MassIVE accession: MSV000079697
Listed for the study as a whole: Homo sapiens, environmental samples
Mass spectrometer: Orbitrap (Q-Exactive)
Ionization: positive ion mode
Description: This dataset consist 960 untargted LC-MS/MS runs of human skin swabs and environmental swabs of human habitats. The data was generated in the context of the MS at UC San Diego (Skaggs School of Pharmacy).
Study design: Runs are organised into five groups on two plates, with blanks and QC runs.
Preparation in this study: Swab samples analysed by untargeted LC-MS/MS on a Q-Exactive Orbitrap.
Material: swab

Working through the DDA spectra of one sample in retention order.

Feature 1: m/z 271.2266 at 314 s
above 30% of base peak: m/z 95.0858 [C7H11+], 217.1947 [C16H25+ (3 H2O lost)], 81.0703 [C6H9+], 109.1013 [C8H13+], 83.0860 [C6H11+], 97.1015 [C7H13+], 235.2052 [C16H27O+ (2 H2O lost)], 133.1010, 135.1167 [C10H15+], 123.1168 [C9H15+], 121.1012
10-30%: m/z 271.2265 [C16H31O3+ precursor], 147.1165 [C11H15+], 111.1170 [C8H15+], 119.0856 [C9H11+], 161.1322, 107.0857 [C8H11+], 93.0702 [C7H9+], 137.1323 [C10H17+], 105.0701 [C8H9+], 218.1983, 137.0960 [C9H13O+], 151.1114, 91.0545 [C7H7+], 151.1479, 193.1948, 79.0547 [C6H7+], 175.1478, 165.1270, 149.1324 [C11H17+], 139.1116, 236.2088
below 10%: m/z 90.0553, 123.0804, 207.2103 [C15H27+ (CH2O2 + H2O lost)], 99.0806
Annotation: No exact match. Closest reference: 8-hydroxy-8-(3-octyloxiran-2-yl)octanoic acid, CCCCCCCCC1OC1C(O)CCCCCCC(=O)O ([M+H]+ 315.2530), shifted by -44.0262 (-C2H4O). Ion C16H31O3+, neutral C16H30O3. The scaffold is a hypothesis.

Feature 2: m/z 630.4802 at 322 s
above 30% of base peak: m/z 89.0601 [C4H9O2+], 133.0858
10-30%: m/z 85.1016 [C6H13+], 177.1119 [C8H17O4+]
below 10%: m/z 227.1269 [C12H19O4+], 87.0444 [C4H7O2+], 117.0911 [C6H13O2+], 97.1015 [C7H13+], 125.0960, 243.2313 [C15H31O2+], 107.0857 [C8H11+], 109.1014 [C8H13+], 95.0858 [C7H11+], 613.4542, 447.3463, 189.1119 [C9H17O4+], 81.0703 [C6H9+], 121.1012, 90.0634, 83.0859, 287.2576, 127.1117, 221.1373, 93.0702, 134.0892, 155.1790, 99.1170, 131.0703, 371.2420, 163.1113, 199.2050, 149.0958, 167.1064, 459.2795, 135.1166, 105.0700
Annotation: Ion formula probably C31H68NO11+. Class: Organooxygen compounds.
Possible structures for C31H64O11 [M+NH4]+ (probability): CCCCCCCCCCCOCCOCCOCCOCCOCCOCCOCCOCCOCCOCCO: 0.30; CCCCCCCCCCOCC(C)OCCOCCOCCOCCOCCOCCOCCOCCOCCO (in silico): 0.04; other: 0.66

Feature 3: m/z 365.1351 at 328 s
above 30% of base peak: m/z 365.1353 [C20H22NaO5+ precursor]
10-30%: m/z 89.0601
below 10%: m/z 133.0859, 85.1017 [C6H13+], 243.0990 [C13H16NaO3+], 95.0858 [C7H11+], 81.0704 [C6H9+], 195.1223, 109.1014 [C8H13+], 222.1849, 107.0869, 121.1013, 111.0445 [C6H7O2+], 349.2964, 93.0703 [C7H9+], 177.1144, 119.0870, 87.0444 [C4H7O2+], 99.0808 [C6H11O+], 83.0860 [C6H11+], 97.1015 [C7H13+], 133.1027, 125.0962, 135.1168 [C10H15+], 147.1166 [C11H15+], 145.1028, 123.0809, 123.1171 [C9H15+], 95.0496 [C6H7O+], 149.0960, 111.0818, 109.0663, 99.0453, 79.0554, 90.0644, 86.0614
Annotation: Likely formula C20H22O5 ([M+Na]+, ion C20H22NaO5+).

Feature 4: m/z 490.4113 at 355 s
above 30% of base peak: m/z 89.0601, 313.2733 [C19H37O3+], 455.3726 [C27H51O5+ (H2O + NH3 lost)], 95.0859 [C7H11+], 81.0704 [C6H9+], 217.1463 [C14H19NO+•], 97.1015 [C7H13+], 133.0859, 125.0961, 109.1026, 85.1017 [C6H13+], 107.0857 [C8H11+], 456.3762, 83.0861 [C6H11+]
10-30%: m/z 93.0704 [C7H9+], 447.3466, 121.1027, 133.1026, 123.1183, 109.0661, 314.2817, 87.0930, 239.2400, 147.1187, 143.1086, 97.0661, 119.0871, 79.0555, 177.1144, 85.0772, 145.1025, 135.1178, 80.0555, 199.1350 [C14H17N+•], 159.1187, 111.0814
Annotation: The ion is C27H56NO6+.

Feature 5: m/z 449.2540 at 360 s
above 30% of base peak: m/z 369.2969 [C20H42NaO4+ (SO3 lost)]
10-30%: m/z 370.3003, 89.0601 [C4H9O2+]
below 10%: m/z 413.3409, 85.1025, 195.1222 [C8H19O5+], 133.0857, 414.3436, 95.0859 [C7H11+], 135.1166 [C10H15+], 81.0704 [C6H9+], 275.2721, 194.0965, 405.3574, 109.1015, 85.0773, 121.1026, 83.0868, 107.0867, 338.2534, 371.3091, 276.2802, 415.3595, 87.0455, 264.1787, 147.1184, 163.1498, 447.3539, 97.1025, 177.1138, 125.0972, 111.1180, 408.3292, 177.1642, 93.0707, 87.0924
Annotation: Likely formula C20H42O7S ([M+Na]+, ion C20H42NaO7S+). Class: Organic sulfuric acids and derivatives.
Possible structures for C20H42O7S [M+Na]+ (probability): 2-[2-(2-tetradecoxyethoxy)ethoxy]ethyl hydrogen sulfate, CCCCCCCCCCCCCCOCCOCCOCCOS(=O)(=O)O: 0.50; other: 0.50

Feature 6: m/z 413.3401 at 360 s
above 30% of base peak: m/z 275.2728 [C20H35+], 135.1167 [C10H15+], 81.0704 [C6H9+], 95.0859 [C7H11+], 163.1479 [C12H19+]
10-30%: m/z 276.2762, 121.1012, 119.0856 [C9H11+], 149.1324 [C11H17+], 177.1661, 107.0858 [C8H11+], 109.1015 [C8H13+], 93.0702 [C7H9+], 85.1016 [C6H13+], 97.1015 [C7H13+], 385.3459 [C27H45O+ (CO lost)], 191.1791 [C14H23+]
below 10%: m/z 111.1182, 136.1219, 123.1168 [C9H15+], 133.1011, 83.0868, 79.0554, 137.1341, 111.0818, 275.2446, 164.1536, 178.1695, 386.3550, 82.0744, 205.1977, 109.0659, 161.1336, 145.1023, 125.1333, 219.2122
Annotation: The ion is C28H45O2+.

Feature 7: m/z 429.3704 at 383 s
above 30% of base peak: m/z 429.3715 [C29H49O2+ precursor]
10-30%: m/z 81.0704 [C6H9+], 95.0858 [C7H11+], 411.3615 [C29H47O+ (H2O lost)]
below 10%: m/z 175.1113 [C12H15O+], 159.1164 [C12H15+], 393.3503 [C29H45+ (2 H2O lost)], 109.1012 [C8H13+], 123.1169 [C9H15+], 107.0857 [C8H11+], 97.1016 [C7H13+], 412.3683 [C29H48O+•], 157.1012 [C12H13+], 133.1012, 135.1166 [C10H15+], 121.1014, 83.0867, 111.1179, 147.1184, 253.1986, 85.1024, 394.3606 [C29H46+•], 149.1340, 119.0869, 145.1028, 93.0711, 163.1134, 215.1459, 187.1501, 161.0976, 149.0974, 137.1336, 161.1334, 163.1488 [C12H19+], 213.1657, 271.2084
Annotation: Likely formula C29H48O2 ([M+H]+, ion C29H49O2+). Class: Steroids and steroid derivatives.
Possible structures for C29H48O2 [M+H]+ (probability): CCC(CCC(C)C1CCC2C3C(=O)C=C4CC(O)CCC4(C)C3CCC12C)C(C)C: 0.46; Stigmastane-3,6-dione, CCC(CCC(C)C1CCC2C3CC(=O)C4CC(=O)CCC4(C)C3CCC12C)C(C)C: 0.08; CCC(CCC(C)C1CCC2C3C(C=O)=C4CC(O)CCC4(C)C3CCC12C)C(C)C: 0.04; CCC(CCC(C)C1CCC2C3C(=O)C(=O)C4CCCCC4(C)C3CCC12C)C(C)C: 0.03; other: 0.39
